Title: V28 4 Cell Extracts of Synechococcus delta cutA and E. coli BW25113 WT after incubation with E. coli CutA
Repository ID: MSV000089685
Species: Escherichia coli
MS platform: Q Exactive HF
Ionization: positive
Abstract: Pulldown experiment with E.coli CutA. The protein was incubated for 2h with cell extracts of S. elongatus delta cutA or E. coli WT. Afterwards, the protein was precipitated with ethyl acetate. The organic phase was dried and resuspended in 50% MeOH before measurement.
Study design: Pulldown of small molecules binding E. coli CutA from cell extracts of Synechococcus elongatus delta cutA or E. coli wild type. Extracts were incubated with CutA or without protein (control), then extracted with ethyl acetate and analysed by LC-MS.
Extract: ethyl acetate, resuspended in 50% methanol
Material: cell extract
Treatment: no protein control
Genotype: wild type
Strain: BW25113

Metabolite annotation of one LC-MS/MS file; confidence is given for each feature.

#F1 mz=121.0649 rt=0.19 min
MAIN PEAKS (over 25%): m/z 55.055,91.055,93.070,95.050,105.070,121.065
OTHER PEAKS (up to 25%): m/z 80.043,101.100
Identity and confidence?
Ion formula C8H9O+; adduct and structure open. Likely class: Benzene and substituted derivatives. Estimated probability 1.00.
Peak assignments: 121.065 C8H9O+ precursor; 95.050 C6H7O+ loss of C2H2; 93.070 C7H9+ loss of CO; 91.055 C7H7+ loss of CH2O; 55.055 C4H7+ loss of C4H2O

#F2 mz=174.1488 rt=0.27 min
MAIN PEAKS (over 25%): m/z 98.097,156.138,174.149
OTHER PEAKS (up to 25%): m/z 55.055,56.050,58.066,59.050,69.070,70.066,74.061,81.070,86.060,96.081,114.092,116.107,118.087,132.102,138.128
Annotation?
Ion formula C9H20NO2+; adduct and structure open. Estimated probability 1.00.
Possible structures (probability): Triisopropanolamine, CC(O)CN(CC(C)O)CC(C)O as [M+H-H2O]+ (30%); 1-(2,6-dimethylmorpholin-4-yl)propan-2-ol, CC(O)CN1CC(C)OC(C)C1 as [M+H]+ (14%); none of these (56%)
Peak assignments: 174.149 C9H20NO2+ precursor; 156.138 C9H18NO+ loss of H2O; 138.128 C9H16N+ loss of 2 H2O; 116.107 C6H14NO+ loss of C3H6O; 114.092 C6H12NO+ loss of C3H8O; 98.097 C6H12N+ loss of C3H8O2; 96.081 C6H10N+ loss of C3H10O2; 81.070 C6H9+ loss of C3H11NO2; 74.061 C3H8NO+; 70.066 C4H8N+; 69.070 C5H9+; 59.050 C3H7O+; 58.066 C3H8N+; 56.050 C3H6N+; 55.055 C4H7+

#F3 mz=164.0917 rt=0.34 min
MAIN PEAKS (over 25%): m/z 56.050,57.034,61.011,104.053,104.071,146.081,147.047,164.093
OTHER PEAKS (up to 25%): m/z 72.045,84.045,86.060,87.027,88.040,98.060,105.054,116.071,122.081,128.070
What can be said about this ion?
Likely formula C6H13NO4 ([M+H]+, ion C6H14NO4+). Estimated probability 0.97.
Possible structures for C6H13NO4 [M+H]+ (probability): N-[(2R,3S)-2,3,4-trihydroxybutyl]acetamide, CC(=O)NCC(O)C(O)CO (31%); N-[1,3-dihydroxy-2-(hydroxymethyl)propan-2-yl]acetamide, CC(=O)NC(CO)(CO)CO (22%); none of these (47%)
Peak assignments: 164.093 C6H14NO4+ precursor; 146.081 C6H12NO3+ loss of H2O; 128.070 C6H10NO2+ loss of 2 H2O; 122.081 C4H12NO3+ loss of C2H2O; 116.071 C5H10NO2+ loss of CH4O2; 104.071 C4H10NO2+ loss of C2H4O2; 98.060 C5H8NO+ loss of CH6O3; 88.040 C3H6NO2+ loss of C3H8O2; 86.060 C4H8NO+ loss of C2H6O3; 72.045 C3H6NO+ loss of C3H8O3; 57.034 C3H5O+; 56.050 C3H6N+

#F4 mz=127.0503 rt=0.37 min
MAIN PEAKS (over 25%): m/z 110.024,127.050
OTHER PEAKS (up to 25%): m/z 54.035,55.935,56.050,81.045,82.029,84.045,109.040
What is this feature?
Likely formula C5H6N2O2 ([M+H]+, ion C5H7N2O2+). Estimated probability 0.98.
Possible structures for C5H6N2O2 [M+H]+ (probability): Thymine, Cc1cnc(O)nc1O (30%); 6-hydroxy-5-methyl-1H-pyrazin-2-one, Cc1ncc(=O)[nH]c1O (4%); none of these (66%)
Peak assignments: 127.050 C5H7N2O2+ precursor; 110.024 C5H4NO2+ loss of NH3; 109.040 C5H5N2O+ loss of H2O; 84.045 C4H6NO+ loss of HNCO; 82.029 C4H4NO+ loss of CH3NO; 56.050 C3H6N+ loss of C2HNO2; 54.035 C3H4N+ loss of C2H3NO2

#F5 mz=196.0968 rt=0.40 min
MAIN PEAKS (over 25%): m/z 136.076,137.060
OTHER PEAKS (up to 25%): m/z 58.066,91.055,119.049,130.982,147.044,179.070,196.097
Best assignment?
Tyrosine methyl ester, C10H13NO3, [M+H]+, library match (level 2). SMILES COC(=O)C(N)Cc1ccc(O)cc1. (Organic acids and derivatives / Carboxylic acids and derivatives).
Peak assignments: 196.097 C10H14NO3+ precursor; 179.070 C10H11O3+ loss of NH3; 147.044 C9H7O2+ loss of CH7NO; 137.060 C8H9O2+ loss of C2H5NO; 136.076 C8H10NO+ tyrosine immonium; 119.049 C8H7O+ loss of C2H7NO2; 91.055 C7H7+ benzyl/tropylium
